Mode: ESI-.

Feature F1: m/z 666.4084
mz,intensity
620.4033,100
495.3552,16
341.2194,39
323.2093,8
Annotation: Ion formula C33H56N5O9-; adduct and structure open. Class: Peptidomimetics.
Peaks: 323.2093 = C16H27N4O3- | 341.2194 = C16H29N4O4- | 620.4033 = C32H54N5O7- (CH2O2 lost)

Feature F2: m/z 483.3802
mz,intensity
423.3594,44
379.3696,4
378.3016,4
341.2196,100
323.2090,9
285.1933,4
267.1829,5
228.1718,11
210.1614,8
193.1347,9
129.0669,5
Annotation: No annotation.

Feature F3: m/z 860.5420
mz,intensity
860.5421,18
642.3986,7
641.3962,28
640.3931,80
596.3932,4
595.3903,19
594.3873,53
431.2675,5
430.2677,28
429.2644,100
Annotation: Not annotated.

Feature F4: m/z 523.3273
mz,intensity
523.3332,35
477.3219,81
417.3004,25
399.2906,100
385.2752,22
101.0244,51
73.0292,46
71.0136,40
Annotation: Ion formula C29H47O8-; adduct and structure open.
Peaks: 71.0136 = C3H3O2- | 73.0292 = C3H5O2- | 101.0244 = C4H5O3- | 385.2752 = C25H37O3- (C4H10O5 lost) | 399.2906 = C26H39O3- (C3H8O5 lost) | 417.3004 = C26H41O4- (C3H6O4 lost) | 477.3219 = C28H45O6- (CH2O2 lost) | 523.3332 = C29H47O8- (precursor)

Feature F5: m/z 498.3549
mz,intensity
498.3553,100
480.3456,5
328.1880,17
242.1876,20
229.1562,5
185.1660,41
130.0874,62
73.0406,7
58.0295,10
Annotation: Ion formula C26H48N3O6-; adduct and structure open.
Peaks: 58.0295 = C2H4NO- | 73.0406 = C2H5N2O- | 130.0874 = C6H12NO2- | 185.1660 = C10H21N2O- | 229.1562 = C11H21N2O3- | 242.1876 = C12H24N3O2- | 328.1880 = C15H26N3O5- (C11H22O lost) | 480.3456 = C26H46N3O5- (H2O lost) | 498.3553 = C26H48N3O6- (precursor)

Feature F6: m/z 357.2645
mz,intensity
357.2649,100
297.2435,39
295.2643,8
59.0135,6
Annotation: Ion formula C20H37O5-; adduct and structure open.
Peaks: 59.0135 = C2H3O2- | 295.2643 = C19H35O2- (CH2O3 lost) | 297.2435 = C18H33O3- (C2H4O2 lost) | 357.2649 = C20H37O5- (precursor)

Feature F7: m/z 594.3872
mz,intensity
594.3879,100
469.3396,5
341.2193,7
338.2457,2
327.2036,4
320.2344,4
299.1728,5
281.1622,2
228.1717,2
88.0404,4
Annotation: Likely formula C30H53N5O7 ([M-H]-, ion C30H52N5O7-). Class: Peptidomimetics.
Peaks: 88.0404 = C3H6NO2- | 228.1717 = C11H22N3O2- | 281.1622 = C13H21N4O3- | 299.1728 = C13H23N4O4- | 320.2344 = C18H30N3O2- | 327.2036 = C15H27N4O4- | 338.2457 = C18H32N3O3- | 341.2193 = C16H29N4O4- | 469.3396 = C24H45N4O5- (C6H7NO2 lost) | 594.3879 = C30H52N5O7- (precursor)
Chance of each structure for C30H53N5O7 [M-H]-: emericellamide C, CCCCCCCC1OC(=O)C(C)NC(=O)C(C)NC(=O)C(CC(C)C)NC(=O)C(C(C)C)NC(=O)CNC(=O)C1C: 6% | CCCCCCCCCC1OC(=O)C(C)NC(=O)C(C)NC(=O)C(CC(C)C)NC(=O)C(C(C)C)NC(=O)CNC1=O (in silico): 4% | emericellamide D, CCCCCCC(C)C1CC(=O)NCC(=O)NC(C(C)C)C(=O)NC(CC(C)C)C(=O)NC(C)C(=O)NC(C)C(=O)O1: 3% | CCCCCCC(C)C1OC(=O)CNC(=O)C(C)NC(=O)C(CC(C)C)NC(=O)C(C(C)C)NC(=O)CNC(=O)C1C: 3% | something else: 84%

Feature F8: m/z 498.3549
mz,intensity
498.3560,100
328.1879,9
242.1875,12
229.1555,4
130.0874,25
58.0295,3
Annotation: Likely formula C26H49N3O6 ([M-H]-, ion C26H48N3O6-).
Peaks: 58.0295 = C2H4NO- | 130.0874 = C6H12NO2- | 229.1555 = C11H21N2O3- | 242.1875 = C12H24N3O2- | 328.1879 = C15H26N3O5- (C11H22O lost) | 498.3560 = C26H48N3O6- (precursor)

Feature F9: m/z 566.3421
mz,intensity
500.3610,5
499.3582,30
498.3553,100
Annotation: Ion formula C27H49N3NaO8-; adduct and structure open. This ion alone may not settle the call.
Peaks: 498.3553 = C26H48N3O6- (CHNaO2 lost)

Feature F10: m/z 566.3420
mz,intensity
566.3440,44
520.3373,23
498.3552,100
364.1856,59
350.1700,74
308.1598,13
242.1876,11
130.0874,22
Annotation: Ion formula C27H49N3NaO8-; adduct and structure open. This ion alone may not settle the call.
Peaks: 130.0874 = C6H12NO2- | 242.1876 = C12H24N3O2- | 308.1598 = C13H23N3NaO4- | 350.1700 = C15H25N3NaO5- | 364.1856 = C16H27N3NaO5- | 498.3552 = C26H48N3O6- (CHNaO2 lost) | 520.3373 = C26H47N3NaO6- (CH2O2 lost) | 566.3440 = C27H49N3NaO8- (precursor)

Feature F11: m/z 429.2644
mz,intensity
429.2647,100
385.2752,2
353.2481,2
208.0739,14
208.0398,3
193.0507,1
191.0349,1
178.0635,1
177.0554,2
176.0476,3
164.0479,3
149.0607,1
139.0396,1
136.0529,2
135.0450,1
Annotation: Tentative composition C26H37O5-. Class: Prenol lipids.
Peaks: 135.0450 = C8H7O2- | 136.0529 = C8H8O2-• | 164.0479 = C9H8O3-• | 176.0476 = C10H8O3-• | 177.0554 = C10H9O3- | 193.0507 = C10H9O4- | 208.0739 = C11H12O4-• | 353.2481 = C24H33O2- (C2H4O3 lost) | 385.2752 = C25H37O3- (CO2 lost) | 429.2647 = C26H37O5- (precursor)

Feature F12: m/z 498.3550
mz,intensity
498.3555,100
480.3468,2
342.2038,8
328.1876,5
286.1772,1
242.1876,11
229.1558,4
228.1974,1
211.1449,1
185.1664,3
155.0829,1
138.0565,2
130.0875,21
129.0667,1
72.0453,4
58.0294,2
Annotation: Ion formula C26H48N3O6-; adduct and structure open.
Peaks: 58.0294 = C2H4NO- | 72.0453 = C3H6NO- | 130.0875 = C6H12NO2- | 138.0565 = C7H8NO2- | 185.1664 = C10H21N2O- | 229.1558 = C11H21N2O3- | 242.1876 = C12H24N3O2- | 328.1876 = C15H26N3O5- (C11H22O lost) | 342.2038 = C16H28N3O5- (C10H20O lost) | 498.3555 = C26H48N3O6- (precursor)

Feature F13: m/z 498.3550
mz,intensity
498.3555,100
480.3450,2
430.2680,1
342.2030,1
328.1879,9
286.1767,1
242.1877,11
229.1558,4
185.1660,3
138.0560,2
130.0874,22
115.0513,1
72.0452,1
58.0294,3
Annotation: Ion formula C26H48N3O6-; adduct and structure open.
Peaks: 58.0294 = C2H4NO- | 115.0513 = C4H7N2O2- | 130.0874 = C6H12NO2- | 138.0560 = C7H8NO2- | 185.1660 = C10H21N2O- | 229.1558 = C11H21N2O3- | 242.1877 = C12H24N3O2- | 286.1767 = C13H24N3O4- | 328.1879 = C15H26N3O5- (C11H22O lost) | 342.2030 = C16H28N3O5- (C10H20O lost) | 480.3450 = C26H46N3O5- (H2O lost) | 498.3555 = C26H48N3O6- (precursor)

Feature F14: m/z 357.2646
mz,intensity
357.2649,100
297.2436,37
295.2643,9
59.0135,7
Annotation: Ion formula C20H37O5-; adduct and structure open.
Peaks: 59.0135 = C2H3O2- | 295.2643 = C19H35O2- (CH2O3 lost) | 297.2436 = C18H33O3- (C2H4O2 lost) | 357.2649 = C20H37O5- (precursor)

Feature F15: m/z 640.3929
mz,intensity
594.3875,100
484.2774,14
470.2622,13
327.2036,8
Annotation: Ion formula C31H54N5O9-; adduct and structure open. Class: Peptidomimetics.
Peaks: 327.2036 = C15H27N4O4- | 470.2622 = C21H36N5O7- (C10H18O2 lost) | 484.2774 = C22H38N5O7- (C9H16O2 lost) | 594.3875 = C30H52N5O7- (CH2O2 lost)

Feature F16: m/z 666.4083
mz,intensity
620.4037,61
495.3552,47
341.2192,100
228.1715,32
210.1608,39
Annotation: Ion formula C33H56N5O9-; adduct and structure open. Class: Peptidomimetics.
Peaks: 210.1608 = C11H20N3O- | 228.1715 = C11H22N3O2- | 620.4037 = C32H54N5O7- (CH2O2 lost)

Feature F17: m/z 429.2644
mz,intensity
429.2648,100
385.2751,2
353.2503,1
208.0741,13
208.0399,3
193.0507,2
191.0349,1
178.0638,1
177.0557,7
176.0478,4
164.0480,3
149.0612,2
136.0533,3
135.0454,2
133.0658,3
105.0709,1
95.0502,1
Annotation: Tentative composition C26H37O5-. Class: Prenol lipids.
Peaks: 95.0502 = C6H7O- | 105.0709 = C8H9- | 133.0658 = C9H9O- | 135.0454 = C8H7O2- | 136.0533 = C8H8O2-• | 149.0612 = C9H9O2- | 164.0480 = C9H8O3-• | 176.0478 = C10H8O3-• | 177.0557 = C10H9O3- | 191.0349 = C10H7O4- | 193.0507 = C10H9O4- | 208.0741 = C11H12O4-• | 385.2751 = C25H37O3- (CO2 lost) | 429.2648 = C26H37O5- (precursor)

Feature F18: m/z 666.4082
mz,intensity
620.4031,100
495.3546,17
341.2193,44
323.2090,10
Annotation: Ion formula C33H56N5O9-; adduct and structure open. Class: Peptidomimetics.
Peaks: 323.2090 = C16H27N4O3- | 341.2193 = C16H29N4O4- | 620.4031 = C32H54N5O7- (CH2O2 lost)

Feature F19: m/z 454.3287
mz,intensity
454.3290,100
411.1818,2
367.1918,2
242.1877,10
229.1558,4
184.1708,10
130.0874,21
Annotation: Likely formula C24H45N3O5 ([M-H]-, ion C24H44N3O5-).
Peaks: 130.0874 = C6H12NO2- | 184.1708 = C11H22NO- | 229.1558 = C11H21N2O3- | 242.1877 = C12H24N3O2- | 454.3290 = C24H44N3O5- (precursor)

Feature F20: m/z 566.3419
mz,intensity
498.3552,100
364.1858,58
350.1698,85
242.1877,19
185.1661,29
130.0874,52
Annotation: Ion formula C27H49N3NaO8-; adduct and structure open. This ion alone may not settle the call.
Peaks: 130.0874 = C6H12NO2- | 185.1661 = C10H21N2O- | 242.1877 = C12H24N3O2- | 350.1698 = C15H25N3NaO5- | 364.1858 = C16H27N3NaO5- | 498.3552 = C26H48N3O6- (CHNaO2 lost)

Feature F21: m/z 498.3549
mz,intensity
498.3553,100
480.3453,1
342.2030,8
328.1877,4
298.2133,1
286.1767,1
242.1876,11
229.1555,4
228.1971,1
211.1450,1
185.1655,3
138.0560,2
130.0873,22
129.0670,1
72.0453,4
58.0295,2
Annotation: Ion formula C26H48N3O6-; adduct and structure open.
Peaks: 58.0295 = C2H4NO- | 72.0453 = C3H6NO- | 129.0670 = C5H9N2O2- | 130.0873 = C6H12NO2- | 138.0560 = C7H8NO2- | 185.1655 = C10H21N2O- | 229.1555 = C11H21N2O3- | 242.1876 = C12H24N3O2- | 328.1877 = C15H26N3O5- (C11H22O lost) | 342.2030 = C16H28N3O5- (C10H20O lost) | 480.3453 = C26H46N3O5- (H2O lost) | 498.3553 = C26H48N3O6- (precursor)

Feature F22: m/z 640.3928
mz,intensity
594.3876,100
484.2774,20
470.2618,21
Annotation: Ion formula C31H54N5O9-; adduct and structure open. Class: Peptidomimetics.
Peaks: 470.2618 = C21H36N5O7- (C10H18O2 lost) | 484.2774 = C22H38N5O7- (C9H16O2 lost) | 594.3876 = C30H52N5O7- (CH2O2 lost)

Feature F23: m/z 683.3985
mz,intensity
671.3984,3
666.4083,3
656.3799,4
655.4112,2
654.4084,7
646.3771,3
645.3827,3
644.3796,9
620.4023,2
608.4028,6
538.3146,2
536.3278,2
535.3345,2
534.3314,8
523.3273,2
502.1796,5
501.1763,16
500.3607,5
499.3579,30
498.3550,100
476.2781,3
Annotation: No confident match or formula.

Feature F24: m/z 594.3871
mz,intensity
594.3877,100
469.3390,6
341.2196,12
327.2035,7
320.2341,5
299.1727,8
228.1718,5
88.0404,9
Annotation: Likely formula C30H53N5O7 ([M-H]-, ion C30H52N5O7-). Class: Peptidomimetics.
Peaks: 88.0404 = C3H6NO2- | 228.1718 = C11H22N3O2- | 299.1727 = C13H23N4O4- | 320.2341 = C18H30N3O2- | 327.2035 = C15H27N4O4- | 341.2196 = C16H29N4O4- | 469.3390 = C24H45N4O5- (C6H7NO2 lost) | 594.3877 = C30H52N5O7- (precursor)
Chance of each structure for C30H53N5O7 [M-H]-: emericellamide C, CCCCCCCC1OC(=O)C(C)NC(=O)C(C)NC(=O)C(CC(C)C)NC(=O)C(C(C)C)NC(=O)CNC(=O)C1C: 6% | CCCCCCCCCC1OC(=O)C(C)NC(=O)C(C)NC(=O)C(CC(C)C)NC(=O)C(C(C)C)NC(=O)CNC1=O (in silico): 4% | emericellamide D, CCCCCCC(C)C1CC(=O)NCC(=O)NC(C(C)C)C(=O)NC(CC(C)C)C(=O)NC(C)C(=O)NC(C)C(=O)O1: 3% | CCCCCCC(C)C1OC(=O)CNC(=O)C(C)NC(=O)C(CC(C)C)NC(=O)C(C(C)C)NC(=O)CNC(=O)C1C: 3% | something else: 84%

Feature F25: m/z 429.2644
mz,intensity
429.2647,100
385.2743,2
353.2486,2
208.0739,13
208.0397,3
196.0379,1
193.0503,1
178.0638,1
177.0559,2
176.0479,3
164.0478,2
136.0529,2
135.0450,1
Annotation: Tentative composition C26H37O5-. Class: Prenol lipids.
Peaks: 135.0450 = C8H7O2- | 136.0529 = C8H8O2-• | 164.0478 = C9H8O3-• | 176.0479 = C10H8O3-• | 177.0559 = C10H9O3- | 193.0503 = C10H9O4- | 208.0739 = C11H12O4-• | 353.2486 = C24H33O2- (C2H4O3 lost) | 385.2743 = C25H37O3- (CO2 lost) | 429.2647 = C26H37O5- (precursor)
